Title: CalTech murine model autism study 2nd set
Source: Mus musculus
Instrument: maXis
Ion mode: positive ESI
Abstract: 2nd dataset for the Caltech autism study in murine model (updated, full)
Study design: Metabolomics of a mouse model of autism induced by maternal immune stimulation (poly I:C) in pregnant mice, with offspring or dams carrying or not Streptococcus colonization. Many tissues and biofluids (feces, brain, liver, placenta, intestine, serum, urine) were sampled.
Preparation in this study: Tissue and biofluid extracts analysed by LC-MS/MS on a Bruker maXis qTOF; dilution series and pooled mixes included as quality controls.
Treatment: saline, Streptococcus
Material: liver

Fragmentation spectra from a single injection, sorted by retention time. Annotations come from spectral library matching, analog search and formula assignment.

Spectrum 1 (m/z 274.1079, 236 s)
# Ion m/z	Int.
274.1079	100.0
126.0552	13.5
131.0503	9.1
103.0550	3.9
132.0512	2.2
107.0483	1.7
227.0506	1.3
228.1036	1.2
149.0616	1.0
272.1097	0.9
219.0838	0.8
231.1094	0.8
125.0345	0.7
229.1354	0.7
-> Ion formula C15H16NO4+; adduct and structure open. Confidence 1.00.
Peak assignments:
103.0550 C8H7+
107.0483 C7H7O+
126.0552 C6H8NO2+
131.0503 C9H7O+
228.1036 C14H14NO2+
274.1079 precursor
Possible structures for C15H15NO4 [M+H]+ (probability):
Cc1cc(O)cc(=O)n1C(Cc1ccccc1)C(=O)O, p=0.18
Cc1c(O)c(=O)ccn1C(Cc1ccccc1)C(=O)O, p=0.16
other, p=0.66

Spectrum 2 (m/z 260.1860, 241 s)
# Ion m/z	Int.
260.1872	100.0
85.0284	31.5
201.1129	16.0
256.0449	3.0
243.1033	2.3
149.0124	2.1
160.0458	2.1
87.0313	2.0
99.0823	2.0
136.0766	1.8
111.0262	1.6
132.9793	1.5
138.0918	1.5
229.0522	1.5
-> Ion formula C13H26NO4+; adduct and structure open. Likely class: Fatty Acyls. Confidence 0.99.
Peak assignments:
85.0284 C4H5O2+
136.0766 C8H10NO+
138.0918 C8H12NO+
201.1129 C10H17O4+
260.1872 precursor

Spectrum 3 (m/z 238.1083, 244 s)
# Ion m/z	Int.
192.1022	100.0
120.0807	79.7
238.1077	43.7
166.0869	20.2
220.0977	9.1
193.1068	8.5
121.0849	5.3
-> Ion formula C12H16NO4+; adduct and structure open. Likely class: Carboxylic acids and derivatives. Confidence 1.00.
Peak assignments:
120.0807 C8H10N+
166.0869 C9H12NO2+
192.1022 C11H14NO2+
220.0977 C12H14NO3+
238.1077 precursor

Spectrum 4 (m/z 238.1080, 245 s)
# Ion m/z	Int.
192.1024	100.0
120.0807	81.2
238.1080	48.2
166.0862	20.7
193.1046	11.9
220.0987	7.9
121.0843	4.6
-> Ion formula C12H16NO4+; adduct and structure open. Likely class: Carboxylic acids and derivatives. Confidence 1.00.
Peak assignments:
120.0807 C8H10N+
166.0862 C9H12NO2+
192.1024 C11H14NO2+
220.0987 C12H14NO3+
238.1080 precursor

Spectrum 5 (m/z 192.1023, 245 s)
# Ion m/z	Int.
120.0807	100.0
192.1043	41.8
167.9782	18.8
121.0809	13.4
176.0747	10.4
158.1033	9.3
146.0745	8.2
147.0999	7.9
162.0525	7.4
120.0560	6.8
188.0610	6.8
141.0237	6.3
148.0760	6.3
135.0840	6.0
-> Ion formula C11H14NO2+; adduct and structure open. Possibly formed in the source. Confidence 0.96.
Peak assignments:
120.0807 C8H10N+
148.0760 C9H10NO+
192.1043 precursor

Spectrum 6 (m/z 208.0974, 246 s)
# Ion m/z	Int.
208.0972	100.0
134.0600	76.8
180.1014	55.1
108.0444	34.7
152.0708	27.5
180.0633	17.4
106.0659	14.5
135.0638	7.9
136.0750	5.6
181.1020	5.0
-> Level 3: related to the [M+H-H2O]+ ion of 3-[5-acetyl-4-(carboxymethyl)-1H-pyrrol-3-yl]propanoic acid, CC(=O)c1[nH]cc(CCC(=O)O)c1CC(=O)O, with +H2 -O (-13.9793 Da). 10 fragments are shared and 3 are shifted. That gives C11H14NO3+. The scaffold is a hypothesis.
Peak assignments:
106.0659 C7H8N+
134.0600 C8H8NO+
136.0750 C8H10NO+
152.0708 C8H10NO2+
180.1014 C10H14NO2+
208.0972 precursor

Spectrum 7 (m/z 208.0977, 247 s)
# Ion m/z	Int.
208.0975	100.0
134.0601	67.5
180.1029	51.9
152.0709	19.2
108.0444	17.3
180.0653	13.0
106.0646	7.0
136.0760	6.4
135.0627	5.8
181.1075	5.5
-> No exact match. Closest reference: 3-[5-acetyl-4-(carboxymethyl)-1H-pyrrol-3-yl]propanoic acid, CC(=O)c1[nH]cc(CCC(=O)O)c1CC(=O)O ([M+H-H2O]+ 222.0761), shifted by -13.9793 (+H2 -O). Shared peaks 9, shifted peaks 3. Ion formula C11H14NO3+. The link is tentative.
Peak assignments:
106.0646 C7H8N+
134.0601 C8H8NO+
136.0760 C8H10NO+
152.0709 C8H10NO2+
180.0653 C9H10NO3+
180.1029 C10H14NO2+
208.0975 precursor

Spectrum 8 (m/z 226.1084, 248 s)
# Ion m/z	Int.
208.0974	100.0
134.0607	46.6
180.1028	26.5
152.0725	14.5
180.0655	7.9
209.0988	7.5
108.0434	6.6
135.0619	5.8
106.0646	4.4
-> Ion formula C11H16NO4+; adduct and structure open. Confidence 1.00.
Peak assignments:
106.0646 C7H8N+
108.0434 C6H6NO+
134.0607 C8H8NO+
180.0655 C9H10NO3+
180.1028 C10H14NO2+
208.0974 C11H14NO3+

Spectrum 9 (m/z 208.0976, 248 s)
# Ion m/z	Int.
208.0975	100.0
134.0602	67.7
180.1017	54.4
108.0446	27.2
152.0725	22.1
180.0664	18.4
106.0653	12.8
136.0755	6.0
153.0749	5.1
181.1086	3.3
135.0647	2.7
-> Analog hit: 3-[5-acetyl-4-(carboxymethyl)-1H-pyrrol-3-yl]propanoic acid | CC(=O)c1[nH]cc(CCC(=O)O)c1CC(=O)O | [M+H-H2O]+ | delta -13.9793 | +H2 -O. (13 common, 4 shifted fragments) That gives C11H14NO3+. Reads as a carbonyl reduced to CH2. Treat the relationship as a lead only. May be an in-source fragment of 8.
Peak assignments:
106.0653 C7H8N+
134.0602 C8H8NO+
136.0755 C8H10NO+
180.0664 C9H10NO3+
180.1017 C10H14NO2+
208.0975 precursor

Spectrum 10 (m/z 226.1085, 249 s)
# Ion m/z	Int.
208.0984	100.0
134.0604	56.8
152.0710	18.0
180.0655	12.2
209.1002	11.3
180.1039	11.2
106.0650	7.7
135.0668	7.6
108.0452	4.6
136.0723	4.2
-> Ion formula C11H16NO4+; adduct and structure open. Confidence 1.00.
Peak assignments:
106.0650 C7H8N+
108.0452 C6H6NO+
134.0604 C8H8NO+
152.0710 C8H10NO2+
180.0655 C9H10NO3+
208.0984 C11H14NO3+

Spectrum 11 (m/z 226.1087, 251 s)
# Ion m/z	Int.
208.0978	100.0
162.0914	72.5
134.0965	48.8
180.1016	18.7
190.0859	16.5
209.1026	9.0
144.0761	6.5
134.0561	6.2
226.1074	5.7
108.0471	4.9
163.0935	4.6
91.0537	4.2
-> Likely formula C11H15NO4 ([M+H]+, ion C11H16NO4+). Confidence 0.96.
Peak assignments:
91.0537 C7H7+
134.0965 C9H12N+
162.0914 C10H12NO+
180.1016 C10H14NO2+
190.0859 C11H12NO2+
208.0978 C11H14NO3+
226.1074 precursor

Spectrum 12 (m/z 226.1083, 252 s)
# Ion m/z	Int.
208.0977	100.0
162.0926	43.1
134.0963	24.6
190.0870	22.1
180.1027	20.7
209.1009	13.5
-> Likely formula C11H15NO4 ([M+H]+, ion C11H16NO4+). Confidence 0.99.
Peak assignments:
134.0963 C9H12N+
162.0926 C10H12NO+
180.1027 C10H14NO2+
190.0870 C11H12NO2+
208.0977 C11H14NO3+

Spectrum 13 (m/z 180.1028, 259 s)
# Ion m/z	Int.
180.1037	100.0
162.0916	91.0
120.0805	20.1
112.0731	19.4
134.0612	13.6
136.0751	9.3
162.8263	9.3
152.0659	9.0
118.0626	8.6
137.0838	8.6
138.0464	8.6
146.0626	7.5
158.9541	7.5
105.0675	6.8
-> Likely formula C10H13NO2 ([M+H]+, ion C10H14NO2+). Confidence 0.98.
Peak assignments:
120.0805 C8H10N+
134.0612 C8H8NO+
136.0751 C8H10NO+
162.0916 C10H12NO+
180.1037 precursor

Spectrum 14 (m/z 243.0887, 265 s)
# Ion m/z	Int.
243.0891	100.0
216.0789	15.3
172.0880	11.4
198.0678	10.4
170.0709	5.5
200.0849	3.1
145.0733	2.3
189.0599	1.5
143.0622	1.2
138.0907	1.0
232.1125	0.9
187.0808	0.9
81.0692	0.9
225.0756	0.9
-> Level 3: C12H10N4O2 | [M+H]+ | lumichrome or isomer | O=c1[nH]c(=O)[nH]c2nc3cc(C)c(C)cc3nc12. Class: Organoheterocyclic compounds / Pteridines and derivatives.
Peak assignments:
170.0709 C10H8N3+
172.0880 C10H10N3+
198.0678 C11H8N3O+
216.0789 C11H10N3O2+
243.0891 precursor

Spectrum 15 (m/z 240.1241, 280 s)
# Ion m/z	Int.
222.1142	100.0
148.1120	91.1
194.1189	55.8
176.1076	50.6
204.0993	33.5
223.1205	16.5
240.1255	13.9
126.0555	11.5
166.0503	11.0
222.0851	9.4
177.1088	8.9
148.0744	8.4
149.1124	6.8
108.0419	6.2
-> Likely formula C12H17NO4 ([M+H]+, ion C12H18NO4+). Confidence 0.95.
Peak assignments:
126.0555 C6H8NO2+
148.1120 C10H14N+
166.0503 C8H8NO3+
176.1076 C11H14NO+
194.1189 C11H16NO2+
222.1142 C12H16NO3+
240.1255 precursor
Possible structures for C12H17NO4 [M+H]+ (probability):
1-(5-carboxypentyl)pyrraline, O=Cc1ccc(CO)n1CCCCCC(=O)O, p=0.13
CCC(C)C(C(=O)O)n1c(C=O)ccc1CO (in silico), p=0.07
2-[2-formyl-5-(hydroxymethyl)pyrrol-1-yl]hexanoic acid, CCCCC(C(=O)O)n1c(C=O)ccc1CO, p=0.05
4-pentyl-1,4-dihydropyridine-3,5-dicarboxylic acid, CCCCCC1C(C(=O)O)=CNC=C1C(=O)O, p=0.03
other, p=0.72

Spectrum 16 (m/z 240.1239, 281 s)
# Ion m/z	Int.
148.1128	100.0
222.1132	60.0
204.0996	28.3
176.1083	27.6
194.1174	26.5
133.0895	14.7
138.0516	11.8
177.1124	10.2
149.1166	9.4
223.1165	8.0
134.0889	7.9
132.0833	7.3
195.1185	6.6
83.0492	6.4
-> Likely formula C12H17NO4 ([M+H]+, ion C12H18NO4+). Confidence 0.92.
Peak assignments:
83.0492 C5H7O+
133.0895 C9H11N+•
148.1128 C10H14N+
176.1083 C11H14NO+
194.1174 C11H16NO2+
222.1132 C12H16NO3+

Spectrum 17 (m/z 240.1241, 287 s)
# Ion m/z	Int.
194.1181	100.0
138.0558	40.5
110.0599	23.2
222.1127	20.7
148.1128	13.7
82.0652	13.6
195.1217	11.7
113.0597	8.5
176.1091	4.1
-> Likely formula C12H17NO4 ([M+H]+, ion C12H18NO4+). Confidence 0.98.
Peak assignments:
82.0652 C5H8N+
110.0599 C6H8NO+
113.0597 C6H9O2+
138.0558 C7H8NO2+
148.1128 C10H14N+
194.1181 C11H16NO2+
222.1127 C12H16NO3+

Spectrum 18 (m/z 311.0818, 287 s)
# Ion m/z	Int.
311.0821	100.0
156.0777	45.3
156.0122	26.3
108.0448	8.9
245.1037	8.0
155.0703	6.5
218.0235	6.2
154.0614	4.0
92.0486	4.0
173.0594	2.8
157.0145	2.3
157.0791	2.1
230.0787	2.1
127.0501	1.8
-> Sulfadimethoxine, COc1cc(NS(=O)(=O)c2ccc(N)cc2)nc(OC)n1 or a close isomer (C12H14N4O4S, [M+H]+). Likely class: Benzene and substituted derivatives. Confidence 0.99.
Peak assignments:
92.0486 C6H6N+
108.0448 C6H6NO+
127.0501 C5H7N2O2+
154.0614 C6H8N3O2+
155.0703 C8H11O3+
156.0122 C6H6NO2S+
156.0777 C6H10N3O2+
218.0235 C6H8N3O4S+
245.1037 C12H13N4O2+
311.0821 precursor
Possible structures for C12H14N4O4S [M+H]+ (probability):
Sulfadimethoxine, COc1cc(NS(=O)(=O)c2ccc(N)cc2)nc(OC)n1, p=0.39
sulphamoprine, COc1cc(OC)nc(NS(=O)(=O)c2ccc(N)cc2)n1, p=0.09
Sulfadoxine, COc1ncnc(NS(=O)(=O)c2ccc(N)cc2)c1OC, p=0.05
other, p=0.47

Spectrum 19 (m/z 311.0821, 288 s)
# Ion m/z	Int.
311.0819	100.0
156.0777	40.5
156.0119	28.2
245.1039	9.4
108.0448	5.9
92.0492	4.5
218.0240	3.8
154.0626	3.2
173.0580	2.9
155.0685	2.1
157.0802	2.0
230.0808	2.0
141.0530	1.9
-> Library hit: Sulfadimethoxine; C12H14N4O4S; [M+H]+; COc1cc(NS(=O)(=O)c2ccc(N)cc2)nc(OC)n1. The spectrum does not separate it from Sulfadoxine (COc1ncnc(NS(=O)(=O)c2ccc(N)cc2)c1OC). Belongs to Benzenoids / Benzene and substituted derivatives.
Peak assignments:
92.0492 C6H6N+
108.0448 C6H6NO+
156.0119 C6H6NO2S+
156.0777 C6H10N3O2+
218.0240 C6H8N3O4S+
245.1039 C12H13N4O2+
311.0819 precursor

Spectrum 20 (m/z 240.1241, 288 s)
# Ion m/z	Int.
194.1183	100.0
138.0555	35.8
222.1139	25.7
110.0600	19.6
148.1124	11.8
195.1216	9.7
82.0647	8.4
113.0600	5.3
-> Likely formula C12H17NO4 ([M+H]+, ion C12H18NO4+). Confidence 0.98.
Peak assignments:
82.0647 C5H8N+
110.0600 C6H8NO+
113.0600 C6H9O2+
138.0555 C7H8NO2+
148.1124 C10H14N+
194.1183 C11H16NO2+
222.1139 C12H16NO3+

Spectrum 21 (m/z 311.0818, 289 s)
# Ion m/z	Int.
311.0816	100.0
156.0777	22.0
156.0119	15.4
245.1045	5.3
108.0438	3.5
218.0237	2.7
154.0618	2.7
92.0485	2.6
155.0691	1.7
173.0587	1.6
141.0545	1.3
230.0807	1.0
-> C12H14N4O4S, seen as [M+H]+. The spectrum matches Sulfadimethoxine, c1cc(S(=O)(=O)Nc2cc(OC)nc(OC)n2)ccc1N (MSI level 2). The isomer Sulfadoxine (COc1ncnc(NS(=O)(=O)c2ccc(N)cc2)c1OC) fits about as well. Belongs to Benzene and substituted derivatives.
Peak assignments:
92.0485 C6H6N+
108.0438 C6H6NO+
154.0618 C6H8N3O2+
156.0119 C6H6NO2S+
156.0777 C6H10N3O2+
218.0237 C6H8N3O4S+
245.1045 C12H13N4O2+
311.0816 precursor

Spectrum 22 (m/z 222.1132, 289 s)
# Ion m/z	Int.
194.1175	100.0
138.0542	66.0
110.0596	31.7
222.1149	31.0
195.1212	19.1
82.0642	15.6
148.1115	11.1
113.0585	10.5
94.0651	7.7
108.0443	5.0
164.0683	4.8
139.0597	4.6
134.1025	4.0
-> Ion formula C12H16NO3+; adduct and structure open. Confidence 0.92.
Peak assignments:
82.0642 C5H8N+
94.0651 C6H8N+
108.0443 C6H6NO+
110.0596 C6H8NO+
138.0542 C7H8NO2+
148.1115 C10H14N+
194.1175 C11H16NO2+
222.1149 precursor

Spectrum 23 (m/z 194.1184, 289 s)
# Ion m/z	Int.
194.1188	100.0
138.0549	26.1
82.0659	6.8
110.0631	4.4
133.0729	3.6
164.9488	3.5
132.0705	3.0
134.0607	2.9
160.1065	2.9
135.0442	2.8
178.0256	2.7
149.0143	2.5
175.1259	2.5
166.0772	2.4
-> Ion formula C11H16NO2+; adduct and structure open. Possibly formed in the source. Confidence 0.95.
Peak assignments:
82.0659 C5H8N+
134.0607 C8H8NO+
135.0442 C8H7O2+
138.0549 C7H8NO2+
194.1188 precursor

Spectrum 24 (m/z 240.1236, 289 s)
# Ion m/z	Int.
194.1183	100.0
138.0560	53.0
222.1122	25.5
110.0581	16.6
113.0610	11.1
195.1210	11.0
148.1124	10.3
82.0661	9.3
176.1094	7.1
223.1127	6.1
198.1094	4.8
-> Likely formula C12H17NO4 ([M+H]+, ion C12H18NO4+). Confidence 0.96.
Peak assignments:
82.0661 C5H8N+
113.0610 C6H9O2+
138.0560 C7H8NO2+
148.1124 C10H14N+
194.1183 C11H16NO2+
222.1122 C12H16NO3+

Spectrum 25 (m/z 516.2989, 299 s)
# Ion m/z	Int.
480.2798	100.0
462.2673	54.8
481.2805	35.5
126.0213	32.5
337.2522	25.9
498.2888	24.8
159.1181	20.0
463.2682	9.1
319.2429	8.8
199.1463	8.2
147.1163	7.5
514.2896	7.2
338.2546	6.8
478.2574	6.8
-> taurohyocholic acid, CC(CCC(=O)NCCS(=O)(=O)O)C1CCC2C3C(O)C(O)C4CC(O)CCC4(C)C3CCC12C or a close isomer (C26H45NO7S, [M+H]+). Likely class: Steroids and steroid derivatives. Confidence 0.93.
Peak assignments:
126.0213 C2H8NO3S+
147.1163 C11H15+
159.1181 C12H15+
319.2429 C24H31+
337.2522 C24H33O+
462.2673 C26H40NO4S+
480.2798 C26H42NO5S+
498.2888 C26H44NO6S+
Possible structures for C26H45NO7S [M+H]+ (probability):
taurohyocholic acid, CC(CCC(=O)NCCS(=O)(=O)O)C1CCC2C3C(O)C(O)C4CC(O)CCC4(C)C3CCC12C, p=0.28
CC(CCC(=O)NCCS(=O)(=O)O)C1CCC2C3CC(O)C4CC(O)CCC4(C)C3CC(O)C12C, p=0.07
CC(CCC(=O)NCCS(=O)(=O)O)C1CCC2C3(O)CCC4CC(O)CCC4(C)C3CC(O)C12C, p=0.05
other, p=0.60

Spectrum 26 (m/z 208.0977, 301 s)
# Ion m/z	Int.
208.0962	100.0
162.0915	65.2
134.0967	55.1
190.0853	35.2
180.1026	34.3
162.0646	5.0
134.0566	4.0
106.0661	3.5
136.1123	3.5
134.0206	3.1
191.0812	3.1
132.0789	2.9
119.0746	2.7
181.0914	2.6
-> Ion formula C11H14NO3+; adduct and structure open. Confidence 0.99.
Peak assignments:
106.0661 C7H8N+
134.0967 C9H12N+
136.1123 C9H14N+
162.0915 C10H12NO+
180.1026 C10H14NO2+
190.0853 C11H12NO2+
208.0962 precursor
Possible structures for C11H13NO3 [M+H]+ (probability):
CC(C)C1C(=O)OCc2ccc(C=O)n21, p=0.19
other, p=0.81

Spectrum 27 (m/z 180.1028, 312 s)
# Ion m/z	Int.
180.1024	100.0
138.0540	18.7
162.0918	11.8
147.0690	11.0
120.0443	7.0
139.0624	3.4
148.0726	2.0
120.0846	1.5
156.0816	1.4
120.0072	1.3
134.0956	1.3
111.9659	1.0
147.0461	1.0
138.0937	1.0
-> Likely formula C10H13NO2 ([M+H]+, ion C10H14NO2+). Confidence 0.97.
Peak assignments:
120.0443 C7H6NO+
134.0956 C9H12N+
138.0540 C7H8NO2+
139.0624 C7H9NO2+•
147.0690 C9H9NO+•
162.0918 C10H12NO+
180.1024 precursor

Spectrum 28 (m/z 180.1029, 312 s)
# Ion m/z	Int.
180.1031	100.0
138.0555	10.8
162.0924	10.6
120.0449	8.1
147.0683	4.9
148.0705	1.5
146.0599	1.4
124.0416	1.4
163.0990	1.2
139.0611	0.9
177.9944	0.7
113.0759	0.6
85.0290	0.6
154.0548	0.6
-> Likely formula C10H13NO2 ([M+H]+, ion C10H14NO2+). Confidence 0.98.
Peak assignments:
85.0290 C4H5O2+
120.0449 C7H6NO+
138.0555 C7H8NO2+
146.0599 C9H8NO+
147.0683 C9H9NO+•
162.0924 C10H12NO+
163.0990 C10H13NO+•
180.1031 precursor

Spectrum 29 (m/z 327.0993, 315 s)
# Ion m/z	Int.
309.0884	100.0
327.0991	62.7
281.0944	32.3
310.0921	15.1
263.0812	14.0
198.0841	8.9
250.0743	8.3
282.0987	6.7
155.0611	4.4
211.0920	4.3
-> Likely formula C17H14N2O5 ([M+H]+, ion C17H15N2O5+). Confidence 0.95.
Peak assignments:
155.0611 C10H7N2+
263.0812 C16H11N2O2+
281.0944 C16H13N2O3+
309.0884 C17H13N2O4+
327.0991 precursor

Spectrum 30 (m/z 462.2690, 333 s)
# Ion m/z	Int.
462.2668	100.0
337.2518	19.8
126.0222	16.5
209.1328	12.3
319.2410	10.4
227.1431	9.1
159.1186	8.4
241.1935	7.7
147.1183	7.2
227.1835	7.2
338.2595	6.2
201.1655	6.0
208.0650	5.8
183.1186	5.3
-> Ion formula probably C26H40NO4S+. Confidence 0.88.
Peak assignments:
126.0222 C2H8NO3S+
147.1183 C11H15+
183.1186 C14H15+
201.1655 C15H21+
208.0650 C7H14NO4S+
209.1328 C16H17+
227.1431 C16H19O+
227.1835 C14H27S+
319.2410 C24H31+
337.2518 C24H33O+
338.2595 C24H34O+•
462.2668 precursor
